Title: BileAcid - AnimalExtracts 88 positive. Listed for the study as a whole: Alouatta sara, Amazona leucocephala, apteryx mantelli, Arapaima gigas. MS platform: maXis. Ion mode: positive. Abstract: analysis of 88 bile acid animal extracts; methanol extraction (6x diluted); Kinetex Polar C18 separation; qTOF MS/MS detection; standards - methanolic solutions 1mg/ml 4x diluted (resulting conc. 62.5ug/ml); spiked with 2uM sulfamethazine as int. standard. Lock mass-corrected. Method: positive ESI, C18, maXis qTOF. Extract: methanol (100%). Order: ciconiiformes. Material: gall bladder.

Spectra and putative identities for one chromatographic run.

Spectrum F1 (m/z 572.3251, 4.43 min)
126.023 = 359 C2H8NO3S+, 185.130 = 131,
199.150 = 147, 213.164 = 178 C16H21+,
227.178 = 135, 236.058 = 361 C8H14NO5S+,
251.180 = 643 C19H23+, 253.195 = 285 C19H25+,
264.090 = 128 C10H18NO5S+, 295.243 = 183 C22H31+,
319.241 = 564, 320.243 = 198,
337.250 = 167, 347.276 = 143 C23H39S+,
375.267 = 188 C27H35O+, 393.278 = 230 C27H37O2+,
500.283 = 1000 C29H42NO4S+ (H8O4 lost), 501.285 = 369,
502.288 = 133, 518.293 = 793 C29H44NO5S+ (3 H2O lost),
519.296 = 294, 536.301 = 217
-> Ion formula C29H50NO8S+; adduct and structure open. Confidence 0.98.

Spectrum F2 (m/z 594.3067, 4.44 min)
148.004 = 639 C2H7NNaO3S+, 173.985 = 60 C5H4NO4S+,
258.040 = 139, 319.237 = 222,
320.248 = 51, 347.278 = 56 C19H39O5+,
375.269 = 55, 415.258 = 446,
416.267 = 128, 451.276 = 60,
469.289 = 60, 516.182 = 72,
522.265 = 418, 523.266 = 76,
540.274 = 1000, 541.278 = 368,
542.285 = 118, 552.206 = 67,
554.239 = 56, 558.285 = 290,
559.294 = 121, 576.297 = 256 C29H47NNaO7S+ (H2O lost)
-> Likely formula C29H49NO8S ([M+Na]+, ion C29H49NNaO8S+). Confidence 0.96.
Candidates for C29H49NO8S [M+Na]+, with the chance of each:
  CC(C(=O)CCC(C)C1CCC2C3C(O)CC4CC(O)CCC4(C)C3CC(O)C12C)C(=O)NCCS(=O)(=O)O (in silico): 0.11
  something else: 0.89

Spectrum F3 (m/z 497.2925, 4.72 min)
107.087 = 268, 133.101 = 246 C10H13+,
145.102 = 466 C11H13+, 147.117 = 364 C11H15+,
159.116 = 302 C12H15+, 161.133 = 172,
173.132 = 185 C13H17+, 187.147 = 226,
199.149 = 260 C15H19+, 213.164 = 272 C16H21+,
215.178 = 218 C16H23+, 227.179 = 267 C17H23+,
253.194 = 217, 273.219 = 181,
291.232 = 212 C19H31O2+, 381.316 = 849,
382.320 = 229, 399.326 = 1000 C27H43O2+ (H2O4S lost),
400.327 = 400, 417.335 = 699 C27H45O3+ (SO3 lost),
418.336 = 193, 464.284 = 201
-> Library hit: CARP toxin; C27H48O8S; [M+H-2H2O]+; OC1CCC2(C)C(C1)CC(O)C1C2CC(O)C2(C)C(C(C)CCCC(CO)COS(=O)(=O)O)CCC12. Ambiguous: CC(CCCC(C)(O)COS(=O)(=O)O)C1CCC2C3C(O)CC4CC(O)CCC4(C)C3CC(O)C12C fits too.

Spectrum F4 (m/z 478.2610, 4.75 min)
126.022 = 520 C2H8NO3S+, 145.101 = 150 C11H13+,
157.101 = 167 C12H13+, 159.117 = 198 C12H15+,
161.097 = 213 C11H13O+, 163.112 = 170 C11H15O+,
175.112 = 263 C12H15O+, 175.147 = 182 C13H19+,
177.127 = 259 C12H17O+, 185.132 = 141 C14H17+,
189.127 = 137 C13H17O+, 199.149 = 266 C15H19+,
208.063 = 362 C7H14NO4S+, 217.159 = 544 C15H21O+,
229.157 = 157, 295.205 = 140 C21H27O+,
335.235 = 549, 342.175 = 176,
353.247 = 1000 C24H33O2+, 354.249 = 230,
460.251 = 193 C26H38NO4S+ (H2O lost), 478.261 = 471 precursor
-> Likely formula C26H39NO5S ([M+H]+, ion C26H40NO5S+). Confidence 0.92.
Candidates, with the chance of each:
  CC(CCC(=O)NCCS(=O)(=O)O)C1CCC2C3C=CC4=CC(=O)CCC4(C)C3CCC12C as [M+H]+ (in silico): 0.17
  CC(CCC(=O)NCCS(=O)(=O)O)C1CCC2C3C(O)CC4=CC(=O)CCC4(C)C3CCC12C as [M+H-H2O]+: 0.06
  something else: 0.77

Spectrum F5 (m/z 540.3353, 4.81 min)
126.022 = 204 C2H8NO3S+, 145.100 = 342 C11H13+,
157.101 = 111 C12H13+, 159.117 = 282 C12H15+,
161.131 = 102, 171.116 = 111 C13H15+,
173.133 = 152 C13H17+, 185.133 = 99 C14H17+,
199.150 = 170, 201.163 = 103 C15H21+,
213.163 = 273 C16H21+, 227.179 = 202 C17H23+,
241.194 = 202 C18H25+, 250.110 = 286 C10H20NO4S+,
253.196 = 305 C19H25+, 255.210 = 152 C19H27+,
281.228 = 118, 379.300 = 587 C27H39O+,
380.303 = 148, 504.314 = 1000 C29H46NO4S+ (2 H2O lost),
505.317 = 232, 506.317 = 99
-> Ion formula C29H50NO6S+; adduct and structure open. Likely class: Steroids and steroid derivatives. Confidence 0.99.

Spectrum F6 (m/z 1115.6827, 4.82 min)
380.306 = 31, 502.296 = 67 C32H40NO4+,
504.314 = 1000 C29H46NO4S+, 505.317 = 339,
506.312 = 101, 520.315 = 60,
521.309 = 22, 522.323 = 866,
523.326 = 239, 524.326 = 93,
525.326 = 22, 538.316 = 26,
540.333 = 176, 541.335 = 40,
554.256 = 34, 558.344 = 77,
563.312 = 24, 580.330 = 121,
581.340 = 29, 602.309 = 71
-> Ion formula C58H103N2O14S2+; adduct and structure open. Confidence 0.93.
Candidates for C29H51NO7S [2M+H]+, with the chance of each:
  CC(CCCC(C)C1CCC2C3C(O)CC4CC(O)CCC4(C)C3CC(O)C12C)C(=O)NCCS(=O)(=O)O: 0.30
  CC(CCCC(C)C1CCC2C3C(O)CC4CC(O)CC(O)C4(C)C3CCC12C)C(=O)NCCS(=O)(=O)O: 0.04
  something else: 0.66

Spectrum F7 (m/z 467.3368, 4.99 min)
145.103 = 219, 147.118 = 184,
157.087 = 144, 159.117 = 300 C12H15+,
161.133 = 151 C12H17+, 171.117 = 197 C13H15+,
173.133 = 159 C13H17+, 199.147 = 148 C15H19+,
211.150 = 153, 213.162 = 315,
215.177 = 204, 227.179 = 286 C17H23+,
231.176 = 144, 241.197 = 267,
253.196 = 585 C19H25+, 255.211 = 204 C19H27+,
281.228 = 144, 285.185 = 195,
319.227 = 149, 395.294 = 279 C27H39O2+ (H8O4 lost),
413.306 = 1000 C27H41O3+ (3 H2O lost), 414.308 = 312
-> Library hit: Varanic acid; C27H46O6; [M+H]+; C12(C)CCC(O)CC1CC(O)C1C2CC(O)C2(C)C(C(C)CCC(O)C(C)C(=O)O)CCC12.

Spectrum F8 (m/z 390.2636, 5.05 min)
95.086 = 404 C7H11+, 105.072 = 586,
107.090 = 333, 117.072 = 520,
119.086 = 521 C9H11+, 129.075 = 271,
131.085 = 606 C10H11+, 133.101 = 455 C10H13+,
135.116 = 198 C10H15+, 143.086 = 340 C11H11+,
144.102 = 876 C7H14NO2+, 145.101 = 533 C11H13+,
147.116 = 223, 157.051 = 225,
159.118 = 274, 183.066 = 684 C9H11O4+,
187.149 = 338, 189.164 = 411 C14H21+,
201.164 = 427 C15H21+, 213.165 = 248,
331.190 = 308 C20H27O4+ (C3H9N lost), 390.264 = 1000 precursor
-> Ion formula C23H36NO4+; adduct and structure open. Confidence 0.98.

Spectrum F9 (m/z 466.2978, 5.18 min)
121.103 = 251, 126.022 = 1000 C2H8NO3S+,
133.103 = 209, 135.116 = 535 C10H15+,
145.099 = 166, 147.115 = 164,
149.134 = 533, 159.117 = 232 C12H15+,
163.149 = 245 C12H19+, 175.146 = 213,
189.166 = 373, 191.143 = 241 C13H19O+,
203.179 = 280 C15H23+, 208.064 = 505 C7H14NO4S+,
213.164 = 353 C16H21+, 217.197 = 298,
227.177 = 176, 241.194 = 259,
316.157 = 185 C15H26NO4S+, 323.274 = 554 C24H35+,
341.285 = 720 C24H37O+, 466.297 = 608 precursor
-> Ion formula C26H44NO4S+; adduct and structure open. Confidence 1.00.

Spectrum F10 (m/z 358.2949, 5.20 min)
95.084 = 39, 103.041 = 34 C7H5N+•,
144.101 = 307 C7H14NO2+, 162.114 = 31,
197.189 = 209 C13H25O+, 198.191 = 46,
215.201 = 65 C13H27O2+, 224.068 = 27,
299.221 = 331 C17H31O4+ (C3H9N lost), 300.226 = 145,
358.294 = 1000 precursor
-> Ion formula C20H40NO4+; adduct and structure open. Confidence 1.00.

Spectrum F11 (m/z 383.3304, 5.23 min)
109.101 = 162 C8H13+, 145.101 = 236 C11H13+,
147.117 = 310 C11H15+, 159.116 = 318 C12H15+,
161.133 = 188 C12H17+, 173.133 = 300 C13H17+,
187.148 = 190 C14H19+, 199.148 = 286 C15H19+,
201.164 = 310 C15H21+, 213.164 = 382 C16H21+,
215.180 = 262 C16H23+, 227.180 = 344 C17H23+,
239.179 = 170 C18H23+, 253.196 = 238 C19H25+,
254.202 = 201, 255.210 = 339 C19H27+,
257.226 = 184 C19H29+, 281.227 = 411 C21H29+,
283.242 = 157 C21H31+, 365.320 = 1000 C27H41+ (H2O lost),
366.325 = 226, 383.330 = 161 precursor
-> Ion formula C27H43O+; adduct and structure open. Possibly formed in the source. Confidence 1.00.

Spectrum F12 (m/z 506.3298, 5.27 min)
107.086 = 216 C8H11+, 126.023 = 286 C2H8NO3S+,
133.100 = 313 C10H13+, 135.116 = 324 C10H15+,
145.102 = 253, 147.117 = 231 C11H15+,
149.131 = 185, 159.118 = 284 C12H15+,
161.136 = 229 C9H21S+, 173.132 = 303 C13H17+,
175.149 = 422, 187.149 = 196 C14H19+,
189.167 = 288 C11H25S+, 201.164 = 1000 C15H21+,
202.167 = 254, 203.181 = 214,
215.181 = 747, 243.210 = 248 C18H27+,
248.090 = 185, 250.110 = 264 C10H20NO4S+,
381.312 = 480, 506.332 = 386 precursor
-> Ion formula C29H48NO4S+; adduct and structure open. This ion alone may not settle the call. Confidence 0.95.
